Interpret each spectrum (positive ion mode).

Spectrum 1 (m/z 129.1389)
55.0552 44 C4H7+ (loss of C3H10N2)
57.0343 68
58.0660 351 C3H8N+ (loss of C4H9N)
72.0816 337 C4H10N+ (loss of C3H7N)
83.0499 45
84.0451 45
84.0814 351 C5H10N+ (loss of C2H7N)
87.9942 58
88.9534 87
97.0083 74
101.0261 77
102.0227 46
106.0046 107
107.0014 52
112.1125 999 C7H14N+ (loss of NH3)
129.1388 629 C7H17N2+ (precursor)
Result: Ion formula C7H17N2+; adduct and structure open. Possibly formed in the source. Elutes at 41 s.

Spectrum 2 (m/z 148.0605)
56.0504 80 C3H6N+ (loss of C2H4O4)
84.0451 999 C4H6NO+ (loss of CH2O2 + H2O)
85.0484 125
102.0557 210 C4H8NO2+ (loss of CH2O2)
130.0500 182 C5H8NO3+ (loss of H2O)
Result: Putatively glutamic acid (C5H9NO4, [M+H]+): NC(CCC(=O)O)C(=O)O. (Carboxylic acids and derivatives). Elutes at 51 s.

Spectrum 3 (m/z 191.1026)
56.0504 75 C3H6N+ (loss of C4H9NO4)
58.0660 999 C3H8N+ (loss of C4H7NO4)
102.0557 79 C4H8NO2+ (loss of C3H7NO2)
116.0710 101 C5H10NO2+ (loss of C2H5NO2)
132.0658 47 C5H10NO3+ (loss of C2H5NO)
160.0612 60 C6H10NO4+ (loss of CH5N)
173.0922 52 C7H13N2O3+ (loss of H2O)
191.1029 158 C7H15N2O4+ (precursor)
Result: Likely formula C7H14N2O4 ([M+H]+, ion C7H15N2O4+). Likely class: Carboxylic acids and derivatives. Elutes at 52 s.

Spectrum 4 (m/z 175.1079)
56.9657 223
60.0565 205
70.0659 771 C4H8N+ (loss of C3H7NO3)
72.0451 67 C3H6NO+ (loss of C4H9NO2)
72.0814 40 C4H10N+ (loss of C3H5NO3)
84.0815 167 C5H10N+ (loss of C2H5NO3)
86.0608 72 C4H8NO+ (loss of C3H7NO2)
102.0555 57 C4H8NO2+ (loss of C3H7NO)
112.0761 999 C6H10NO+ (loss of CH5NO2)
116.0711 131 C5H10NO2+ (loss of C2H5NO)
130.0501 80 C5H8NO3+ (loss of C2H7N)
130.0976 52
175.1076 89 C7H15N2O3+ (precursor)
Result: Likely formula C7H14N2O3 ([M+H]+, ion C7H15N2O3+). Likely class: Carboxylic acids and derivatives. Elutes at 57 s.

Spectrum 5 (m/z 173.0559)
56.0504 255 C3H6N+ (loss of C3H3NO4)
58.0660 196 C3H8N+ (loss of C3HNO4)
67.0550 112 C5H7+ (loss of CH2N2O4)
70.0660 191 C4H8N+ (loss of C2HNO4)
81.0706 58
99.0558 999 C4H7N2O+ (loss of C2H2O3)
102.0557 132 C4H8NO2+ (loss of C2HNO2)
109.1015 79
116.0710 298
127.0505 232 C5H7N2O2+ (loss of CH2O2)
145.0973 197
155.0450 42 C6H7N2O3+ (loss of H2O)
173.0561 256 C6H9N2O4+ (precursor)
Result: Ion formula C6H9N2O4+; adduct and structure open. Elutes at 66 s.
Ranked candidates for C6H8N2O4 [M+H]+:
  2-(4-methyl-2,5-dioxoimidazolidin-1-yl)acetic acid, CC1NC(=O)N(CC(=O)O)C1=O, p=0.27
  2-(2,3-dioxopiperazin-1-yl)acetic acid, O=C(O)CN1CCNC(=O)C1=O, p=0.03
  not listed, p=0.70

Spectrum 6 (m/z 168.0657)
94.0657 93 C6H8N+ (loss of C2H2O3)
122.0602 61 C7H8NO+ (loss of CH2O2)
126.0299 62
141.0407 125
150.0551 999 C8H8NO2+ (loss of H2O)
168.0656 103 C8H10NO3+ (precursor)
Result: Likely formula C8H9NO3 ([M+H]+, ion C8H10NO3+). Likely class: Pyridines and derivatives. Elutes at 70 s.
Ranked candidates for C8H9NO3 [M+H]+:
  Pyridoxal, Cc1ncc(CO)c(C=O)c1O, p=0.42
  not listed, p=0.58

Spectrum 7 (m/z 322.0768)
54.0350 45 C3H4N+
56.0503 428 C3H6N+
69.0595 53
84.0450 999 C4H6NO+
85.0292 242 C4H5O2+
102.0556 205 C4H8NO2+
129.0184 70 C5H5O4+ (loss of C6H11NO6)
130.0502 223 C5H8NO3+ (loss of C6H8O7)
166.0499 122 C8H8NO3+ (loss of C3H8O7)
174.0397 144 C6H8NO5+ (loss of C5H8O5)
176.0341 122 C9H6NO3+ (loss of C2H10O7)
194.0446 425
212.0553 415 C9H10NO5+ (loss of C2H6O5)
222.0394 78
240.0501 218
258.0611 421 C10H12NO7+ (loss of CH2O2 + H2O)
276.0706 292
286.0554 210
304.0676 205 C11H14NO9+ (loss of H2O)
322.0774 66 C11H16NO10+ (precursor)
Result: Likely formula C11H15NO10 ([M+H]+, ion C11H16NO10+). Likely class: Carboxylic acids and derivatives. Elutes at 87 s.
Ranked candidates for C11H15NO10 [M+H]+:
  O=C(O)CCC(NC(=O)CC(O)(CC(=O)O)C(=O)O)C(=O)O, p=0.37
  O=C(O)CCC(NC(=O)C(O)(CC(=O)O)CC(=O)O)C(=O)O, p=0.11
  NC(CCC(=O)O)C(=O)OC(CC(=O)O)(CC(=O)O)C(=O)O, p=0.06
  not listed, p=0.46

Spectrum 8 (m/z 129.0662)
53.0029 68
53.0591 41
55.0552 96
55.9354 47
56.0139 250 C2H2NO+ (loss of C3H7NO)
57.0344 47
58.0660 708 C3H8N+ (loss of C2HNO2)
65.8847 46
67.9971 44
69.0343 999 C4H5O+ (loss of CH4N2O)
73.0405 110 C2H5N2O+ (loss of C3H4O)
78.9974 52
84.0451 782 C4H6NO+ (loss of CH3NO)
84.0815 73
86.0607 826 C4H8NO+ (loss of HNCO)
97.0081 317
101.0717 55
112.0398 66 C5H6NO2+ (loss of NH3)
118.1288 44
120.0236 71
129.0661 864 C5H9N2O2+ (precursor)
Result: Putatively 5,6-dihydro thymine (C5H8N2O2, [M+H]+): CC1CNC(=O)NC1=O. (Organoheterocyclic compounds / Diazines). Elutes at 117 s.

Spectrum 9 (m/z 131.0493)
71.9300 105
86.0608 42
86.0970 79
93.0374 154
97.0081 52
103.0548 999 C8H7+ (loss of CO)
125.9612 47
Result: Ion formula C9H7O+; adduct and structure open. Elutes at 217 s.
Ranked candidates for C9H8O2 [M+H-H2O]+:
  Cinnamic acid, O=C(O)C=Cc1ccccc1, p=0.40
  not listed, p=0.60

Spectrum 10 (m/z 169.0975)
55.9353 83
57.0347 43 C3H5O+ (loss of C5H8N2O)
67.0552 66 C5H7+ (loss of C3H6N2O2)
68.0301 40
70.0660 212 C4H8N+ (loss of C4H5NO2)
81.0708 102 C6H9+ (loss of C2H4N2O2)
93.0579 56
94.0297 72 C5H4NO+ (loss of C3H9NO)
95.0130 46 C5H3O2+ (loss of C3H10N2)
95.0861 102 C7H11+ (loss of CH2N2O2)
100.0251 43
109.0653 69 C7H9O+ (loss of CH4N2O)
121.0766 102 C7H9N2+ (loss of CH4O2)
123.0809 86
128.0194 66
128.9512 146
133.0763 589 C8H9N2+ (loss of 2 H2O)
139.0870 57 C7H11N2O+ (loss of CH2O)
146.9613 121
151.0759 83
151.0867 536 C8H11N2O+ (loss of H2O)
169.0974 999 C8H13N2O2+ (precursor)
Result: Ion formula C8H13N2O2+; adduct and structure open. Elutes at 261 s.
Ranked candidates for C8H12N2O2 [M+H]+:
  Cyclo(-Ala-Pro), CC1N=C(O)C2CCCN2C1=O, p=0.21
  2-[5-(2-hydroxyethyl)pyrazin-2-yl]ethanol, OCCc1cnc(CCO)cn1, p=0.03
  not listed, p=0.76

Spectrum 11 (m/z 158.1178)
56.0504 129 C3H6N+ (loss of C5H10O2)
67.0551 49 C5H7+ (loss of C3H9NO2)
69.0707 195 C5H9+ (loss of C3H7NO2)
74.0244 73 C2H4NO2+ (loss of C6H12)
78.9977 60
95.0861 239 C7H11+ (loss of CH5NO2)
97.0082 211
106.9924 169
112.1125 999 C7H14N+ (loss of CH2O2)
125.0028 363
158.1170 82 C8H16NO2+ (precursor)
Result: Ion formula C8H16NO2+; adduct and structure open. Likely class: Carboxylic acids and derivatives. Elutes at 281 s.
Ranked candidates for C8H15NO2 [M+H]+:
  2-aminooct-5-enoic acid, CCC=CCCC(N)C(=O)O, p=0.28
  5-propylpyrrolidine-2-carboxylic acid, CCCC1CCC(C(=O)O)N1, p=0.04
  not listed, p=0.68

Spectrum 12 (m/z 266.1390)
60.0815 67 C3H10N+
85.0291 999 C4H5O2+ (loss of C10H15NO2)
105.0341 50 C7H5O+ (loss of C7H15NO3)
207.0655 103 C11H11O4+ (loss of C3H9N)
266.1394 292 C14H20NO4+ (precursor)
Result: Ion formula C14H20NO4+; adduct and structure open. Elutes at 292 s.

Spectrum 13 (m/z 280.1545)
60.0817 167 C3H10N+
85.0291 999 C4H5O2+ (loss of C11H17NO2)
91.0551 49 C7H7+ (loss of C8H15NO4)
280.1542 348 C15H22NO4+ (precursor)
Result: Ion formula C15H22NO4+; adduct and structure open. Likely class: Fatty Acyls. Elutes at 297 s.

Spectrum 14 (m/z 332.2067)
55.0553 85 C4H7+
57.0345 43 C3H5O+
60.0816 239 C3H10N+
67.0552 41 C5H7+
68.0804 68
68.0836 48
83.0862 53 C6H11+
85.0291 999 C4H5O2+
97.1020 132 C7H13+
125.0966 245 C8H13O+
171.1020 67 C9H15O3+ (loss of C7H15NO3)
189.1119 194
273.1346 52 C13H21O6+ (loss of C3H9N)
332.2069 674 C16H30NO6+ (precursor)
Result: Level 3: CAR 9:1;O2 | C16H29NO6 | [M+H]+. Only the carbons, unsaturation and extra oxygens of the chain are known. Elutes at 298 s.

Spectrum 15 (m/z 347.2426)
55.0551 379 C4H7+
67.0551 657 C5H7+
69.0706 245 C5H9+
71.0498 100 C4H7O+
79.0549 288 C6H7+
81.0706 595 C6H9+
83.0863 152 C6H11+
91.0549 119 C7H7+
93.0704 259 C7H9+
95.0862 376 C7H11+
105.0706 143 C8H9+
107.0860 194 C8H11+
109.1017 213 C8H13+
119.0857 106 C9H11+
121.1011 267 C9H13+
133.1014 132 C10H13+
147.1172 123 C11H15+
149.0960 99 C10H13O+ (loss of C8H22O5)
265.2159 105
275.2009 423 C18H27O2+ (loss of H8O4)
293.2115 999 C18H29O3+ (loss of 3 H2O)
311.2220 822 C18H31O4+ (loss of 2 H2O)
Result: Likely formula C18H34O6 ([M+H]+, ion C18H35O6+). Elutes at 368 s.

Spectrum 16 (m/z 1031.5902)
55.0551 120 C4H7+
81.0706 160 C6H9+
93.0704 145 C7H9+
95.0862 125 C7H11+
105.0702 172 C8H9+
107.0860 144 C8H11+
119.0860 153 C9H11+
126.0222 999 C2H8NO3S+
145.1012 133 C11H13+
157.1017 125 C12H13+
159.1169 204 C12H15+
199.1488 165 C15H19+
208.0643 174 C7H14NO4S+
209.1325 345
213.1640 155 C16H21+
227.1432 259 C16H19O+
227.1787 120
241.1947 105
319.2419 357 C16H35N2O2S+
337.2526 654 C16H37N2O3S+
462.2670 779 C29H36NO4+
516.2974 129
Result: Ion formula C52H91N2O14S2+; adduct and structure open. Likely class: Steroids and steroid derivatives. Elutes at 371 s.
Ranked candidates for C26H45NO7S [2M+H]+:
  Taurocholic acid, CC(CCC(=O)NCCS(=O)(=O)O)C1CCC2C3C(O)CC4CC(O)CCC4(C)C3CC(O)C12C, p=0.30
  not listed, p=0.70

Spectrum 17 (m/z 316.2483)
60.0816 151 C3H10N+
71.0860 42 C5H11+
74.0756 40
85.0291 999 C4H5O2+
218.9063 44
257.1740 42
316.2477 397 C17H34NO4+ (precursor)
Result: Ion formula C17H34NO4+; adduct and structure open. Likely class: Fatty Acyls. Elutes at 379 s.

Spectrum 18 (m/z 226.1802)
55.0551 627 C4H7+ (loss of C9H17NO2)
57.0708 363 C4H9+ (loss of C9H15NO2)
67.0550 291 C5H7+ (loss of C8H17NO2)
69.0706 341 C5H9+ (loss of C8H15NO2)
71.0863 107 C5H11+ (loss of C8H13NO2)
79.0550 171 C6H7+ (loss of C7H17NO2)
81.0705 462 C6H9+ (loss of C7H15NO2)
83.0863 463 C6H11+ (loss of C7H13NO2)
86.0608 90 C4H8NO+ (loss of C9H16O)
93.0706 237 C7H9+ (loss of C6H15NO2)
95.0861 350 C7H11+ (loss of C6H13NO2)
97.0654 117 C6H9O+ (loss of C7H15NO)
97.1018 237 C7H13+ (loss of C6H11NO2)
107.0860 238 C8H11+ (loss of C5H13NO2)
111.0807 107 C7H11O+ (loss of C6H13NO)
121.1014 155 C9H13+ (loss of C4H11NO2)
163.1481 286 C12H19+ (loss of CH5NO2)
180.1749 570 C12H22N+ (loss of CH2O2)
181.1593 112 C12H21O+ (loss of CH3NO)
198.1855 122 C12H24NO+ (loss of CO)
208.1691 118
226.1803 999 C13H24NO2+ (precursor)
Result: Ion formula C13H24NO2+; adduct and structure open. Elutes at 385 s.

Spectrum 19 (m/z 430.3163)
55.0551 43 C4H7+
60.0816 199 C3H10N+
81.0705 67 C6H9+
85.0291 999 C4H5O2+
430.3166 586 C23H44NO6+ (precursor)
Result: acylcarnitine; CAR 16:1;O2; C23H43NO6; [M+H]+. Only the carbons, unsaturation and extra oxygens of the chain are known. Elutes at 392 s.

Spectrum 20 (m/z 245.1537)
55.0187 80 C3H3O+ (loss of C13H18O)
55.0551 705 C4H7+ (loss of C12H14O2)
59.0500 98 C3H7O+ (loss of C13H14O)
83.0498 94 C5H7O+ (loss of C11H14O)
91.0548 72 C7H7+ (loss of C9H14O2)
93.0705 106 C7H9+ (loss of C9H12O2)
101.0602 209 C5H9O2+ (loss of C11H12)
105.0704 85 C8H9+ (loss of C8H12O2)
119.0858 246 C9H11+ (loss of C7H10O2)
129.0704 111 C10H9+ (loss of C6H12O2)
131.0857 103 C10H11+ (loss of C6H10O2)
143.0858 146 C11H11+ (loss of C5H10O2)
145.1013 999 C11H13+ (loss of C5H8O2)
157.1013 567 C12H13+ (loss of C4H8O2)
170.1092 123 C13H14+•
171.1174 183 C13H15+ (loss of C3H6O2)
183.1167 271 C14H15+ (loss of C2H6O2)
185.1326 654 C14H17+ (loss of C2H4O2)
199.1483 379 C15H19+ (loss of CH2O2)
209.1324 221
227.1437 264 C16H19O+ (loss of H2O)
245.1539 346 C16H21O2+ (precursor)
Result: Ion formula C16H21O2+; adduct and structure open. Elutes at 399 s.

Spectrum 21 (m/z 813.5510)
55.0551 191 C4H7+
81.0706 145 C6H9+
93.0705 168 C7H9+
95.0859 243 C7H11+
143.0857 297 C11H11+
145.1015 219 C11H13+
157.1017 279 C12H13+
197.1329 162 C15H17+
209.1327 203 C16H17+
211.1481 146
227.1428 241
235.1492 314 C18H19+
245.1537 327
253.1584 297
271.1697 307 C18H23O2+
297.1856 160 C20H25O2+
317.2261 352
335.2373 632 C24H31O+
353.2478 999 C24H33O2+
371.2584 390 C24H35O3+
389.2688 767
813.5435 302
Result: Ion formula C48H77O10+; adduct and structure open. Likely class: Steroids and steroid derivatives. Elutes at 399 s.

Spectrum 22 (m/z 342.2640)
58.0660 69 C3H8N+
60.0817 63 C3H10N+
85.0291 999 C4H5O2+
342.2637 370 C19H36NO4+ (precursor)
Result: Ion formula C19H36NO4+; adduct and structure open. Likely class: Fatty Acyls. Elutes at 403 s.

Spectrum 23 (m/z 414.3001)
55.0552 106 C4H7+
67.0550 203 C5H7+
67.9211 95
69.0707 99 C5H9+
81.0705 281 C6H9+
91.0551 127 C7H7+
93.0704 165 C7H9+
95.0860 239 C7H11+
105.0706 346 C8H9+
107.0860 212 C8H11+
109.1015 74 C8H13+
119.0856 120 C9H11+
121.1014 120 C9H13+
133.1015 209 C10H13+
135.1172 104 C10H15+
145.1013 150 C11H13+
147.1171 141 C11H15+
159.1169 415 C12H15+
161.1326 104 C12H17+
173.1329 112 C13H17+
355.2625 592
373.2742 999 C24H37O3+ (loss of C2H3N)
Result: Ion formula C26H40NO3+; adduct and structure open. Likely class: Steroids and steroid derivatives. Elutes at 407 s.

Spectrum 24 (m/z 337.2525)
55.0550 50 C4H7+
67.0550 62 C5H7+
79.0548 55 C6H7+
81.0707 103 C6H9+
93.0706 68 C7H9+
95.0860 58 C7H11+
105.0704 63 C8H9+
107.0860 49 C8H11+
109.1017 57 C8H13+
119.0859 48 C9H11+
123.0805 39 C8H11O+
131.0855 42 C10H11+
133.1017 37 C10H13+
145.1015 62 C11H13+ (loss of C13H20O)
147.1167 37 C11H15+ (loss of C13H18O)
157.1011 52 C12H13+ (loss of C12H20O)
159.1174 131 C12H15+ (loss of C12H18O)
171.1174 46 C13H15+ (loss of C11H18O)
173.1326 50 C13H17+ (loss of C11H16O)
223.1487 44 C17H19+ (loss of C7H14O)
319.2434 129 C24H31+ (loss of H2O)
337.2527 999 C24H33O+ (precursor)
Result: Ion formula C24H33O+; adduct and structure open. Possibly formed in the source. Elutes at 407 s.

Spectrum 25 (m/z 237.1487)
55.0188 75 C3H3O+ (loss of C11H18O2)
55.0551 49 C4H7+ (loss of C10H14O3)
71.0501 46 C4H7O+ (loss of C10H14O2)
79.0552 69 C6H7+ (loss of C8H14O3)
81.0701 49 C6H9+ (loss of C8H12O3)
87.0449 65 C4H7O2+ (loss of C10H14O)
93.0706 52 C7H9+ (loss of C7H12O3)
95.0861 53 C7H11+ (loss of C7H10O3)
107.0496 999 C7H7O+ (loss of C7H14O2)
107.0860 74 C8H11+ (loss of C6H10O3)
115.0398 43 C5H7O3+ (loss of C9H14)
121.0652 227 C8H9O+ (loss of C6H12O2)
149.0596 44 C9H9O2+ (loss of C5H12O)
167.0703 444 C9H11O3+ (loss of C5H10)
172.9771 44
177.1271 44
191.1429 56 C13H19O+ (loss of CH2O2)
219.1383 96 C14H19O2+ (loss of H2O)
237.1489 205 C14H21O3+ (precursor)
Result: Ion formula C14H21O3+; adduct and structure open. Elutes at 449 s.
Ranked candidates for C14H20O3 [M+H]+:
  pentyl 3-(4-hydroxyphenyl)propanoate, CCCCCOC(=O)CCc1ccc(O)cc1, p=0.06
  3-[4-hydroxy-3-(3-methylbutyl)phenyl]propanoic acid, CC(C)CCc1cc(CCC(=O)O)ccc1O, p=0.03
  2-methylbutyl 3-(4-hydroxyphenyl)propanoate, CCC(C)COC(=O)CCc1ccc(O)cc1, p=0.03
  not listed, p=0.88

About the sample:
Organism: Mus musculus
Instrument: Q Exactive
Preparation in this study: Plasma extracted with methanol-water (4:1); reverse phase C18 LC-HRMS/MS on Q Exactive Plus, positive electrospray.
Strain: C57Bl/6j
Material: blood plasma
Extract: methanol-water (4:1)
Treatment: control diet
Health: healthy
Method: C18 positive, Q Exactive Plus
Dataset: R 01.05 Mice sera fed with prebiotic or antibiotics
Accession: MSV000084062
